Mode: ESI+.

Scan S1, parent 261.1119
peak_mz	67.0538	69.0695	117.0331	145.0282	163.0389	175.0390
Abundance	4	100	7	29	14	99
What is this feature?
The ion is C15H17O4+. Class: Cinnamic acids and derivatives. (p = 0.99). Observed at 689 s.
Fragment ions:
- 67.0538 C5H7+
- 69.0695 C5H9+
- 117.0331 C8H5O+
- 145.0282 C9H5O2+
- 163.0389 C9H7O3+ (loss of C6H10O)
- 175.0390 C10H7O3+ (loss of C5H10O)

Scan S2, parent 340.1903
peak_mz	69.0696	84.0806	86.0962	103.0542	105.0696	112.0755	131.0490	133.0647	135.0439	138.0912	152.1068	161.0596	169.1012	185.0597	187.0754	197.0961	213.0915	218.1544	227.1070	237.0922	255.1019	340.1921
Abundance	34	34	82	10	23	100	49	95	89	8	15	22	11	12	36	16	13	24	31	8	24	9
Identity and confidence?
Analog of Pipernonaline (O=C(C=CCCCCC=Cc1ccc2c(c1)OCO2)N1CCCCC1); mass difference -2.0157, -H2. That gives C21H25NO3 ([M+H]+). The formula is firmer than the structure. Observed at 695 s.
Fragment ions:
- 69.0696 C5H9+
- 84.0806 C5H10N+
- 86.0962 C5H12N+
- 103.0542 C8H7+
- 105.0696 C8H9+
- 112.0755 C6H10NO+
- 131.0490 C9H7O+
- 133.0647 C9H9O+
- 135.0439 C8H7O2+
- 138.0912 C8H12NO+
- 161.0596 C10H9O2+
- 169.1012 C13H13+
- 185.0597 C12H9O2+
- 187.0754 C12H11O2+
- 197.0961 C14H13O+
- 213.0915 C14H13O2+
- 218.1544 C14H20NO+
- 227.1070 C15H15O2+
- 255.1019 C16H15O3+ (loss of C5H11N)
- 340.1921 precursor

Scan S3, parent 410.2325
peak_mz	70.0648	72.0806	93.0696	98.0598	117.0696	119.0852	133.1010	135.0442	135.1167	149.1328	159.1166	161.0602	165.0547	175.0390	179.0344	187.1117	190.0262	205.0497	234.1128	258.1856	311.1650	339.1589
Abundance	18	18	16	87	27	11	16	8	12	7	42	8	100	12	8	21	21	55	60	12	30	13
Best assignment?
Tentative composition C25H32NO4+. (p = 0.65). Observed at 694 s.
Fragment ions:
- 70.0648 C4H8N+
- 72.0806 C4H10N+
- 93.0696 C7H9+
- 98.0598 C5H8NO+
- 117.0696 C9H9+
- 119.0852 C9H11+
- 133.1010 C10H13+
- 135.0442 C8H7O2+
- 135.1167 C10H15+
- 149.1328 C11H17+
- 159.1166 C12H15+
- 161.0602 C10H9O2+
- 165.0547 C9H9O3+
- 175.0390 C10H7O3+
- 179.0344 C9H7O4+
- 187.1117 C13H15O+
- 190.0262 C10H6O4+•
- 205.0497 C11H9O4+
- 234.1128 C13H16NO3+
- 258.1856 C17H24NO+
- 311.1650 C23H21N+•
- 339.1589 C21H23O4+ (loss of C4H9N)

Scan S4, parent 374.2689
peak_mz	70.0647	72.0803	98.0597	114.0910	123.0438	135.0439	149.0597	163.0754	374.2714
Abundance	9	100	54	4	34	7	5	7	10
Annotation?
The ion is C23H36NO3+. (p = 0.99). Observed at 692 s.
Fragment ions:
- 70.0647 C4H8N+
- 72.0803 C4H10N+
- 98.0597 C5H8NO+
- 114.0910 C6H12NO+
- 123.0438 C7H7O2+
- 135.0439 C8H7O2+
- 149.0597 C9H9O2+
- 163.0754 C10H11O2+
- 374.2714 precursor

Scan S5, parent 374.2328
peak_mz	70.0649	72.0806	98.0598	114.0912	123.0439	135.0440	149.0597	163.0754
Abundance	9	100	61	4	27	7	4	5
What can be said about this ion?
The ion is C22H32NO4+. (p = 1.00). Observed at 692 s.
Fragment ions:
- 70.0649 C4H8N+
- 72.0806 C4H10N+
- 98.0598 C5H8NO+
- 114.0912 C6H12NO+
- 123.0439 C7H7O2+
- 135.0440 C8H7O2+
- 149.0597 C9H9O2+
- 163.0754 C10H11O2+

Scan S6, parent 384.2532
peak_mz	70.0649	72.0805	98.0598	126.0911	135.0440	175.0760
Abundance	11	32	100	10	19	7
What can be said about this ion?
The ion is C24H34NO3+. Class: Benzodioxoles. (p = 1.00). Observed at 696 s.
Fragment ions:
- 70.0649 C4H8N+
- 72.0805 C4H10N+
- 98.0598 C5H8NO+
- 126.0911 C7H12NO+
- 135.0440 C8H7O2+

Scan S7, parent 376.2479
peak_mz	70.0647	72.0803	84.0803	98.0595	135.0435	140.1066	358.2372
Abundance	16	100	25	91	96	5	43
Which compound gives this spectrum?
Ion C22H34NO4+, likely [M+H]+ of C22H33NO4; structure open. Class: Benzodioxoles. (p = 0.91). Observed at 695 s.
Fragment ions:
- 70.0647 C4H8N+
- 72.0803 C4H10N+
- 84.0803 C5H10N+
- 98.0595 C5H8NO+
- 135.0435 C8H7O2+
- 140.1066 C8H14NO+
- 358.2372 C22H32NO3+ (loss of H2O)

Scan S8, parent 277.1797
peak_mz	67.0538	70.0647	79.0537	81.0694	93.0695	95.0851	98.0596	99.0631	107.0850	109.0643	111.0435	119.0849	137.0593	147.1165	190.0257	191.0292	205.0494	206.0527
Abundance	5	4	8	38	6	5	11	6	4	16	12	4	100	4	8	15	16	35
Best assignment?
The ion is C17H25O3+. (p = 1.00). Observed at 680 s.
Fragment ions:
- 67.0538 C5H7+
- 79.0537 C6H7+
- 81.0694 C6H9+
- 93.0695 C7H9+
- 95.0851 C7H11+
- 107.0850 C8H11+
- 109.0643 C7H9O+
- 111.0435 C6H7O2+
- 119.0849 C9H11+
- 137.0593 C8H9O2+
- 147.1165 C11H15+

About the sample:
Sample origin: Piper
Instrument: Orbitrap ID-X
Preparation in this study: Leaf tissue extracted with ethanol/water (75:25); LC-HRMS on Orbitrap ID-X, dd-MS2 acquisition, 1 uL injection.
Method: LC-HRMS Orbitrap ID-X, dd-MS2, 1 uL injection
Material: leaf
Extract: ethanol/water 75:25
Study: Piper Plants LC-HRMS Screening
MassIVE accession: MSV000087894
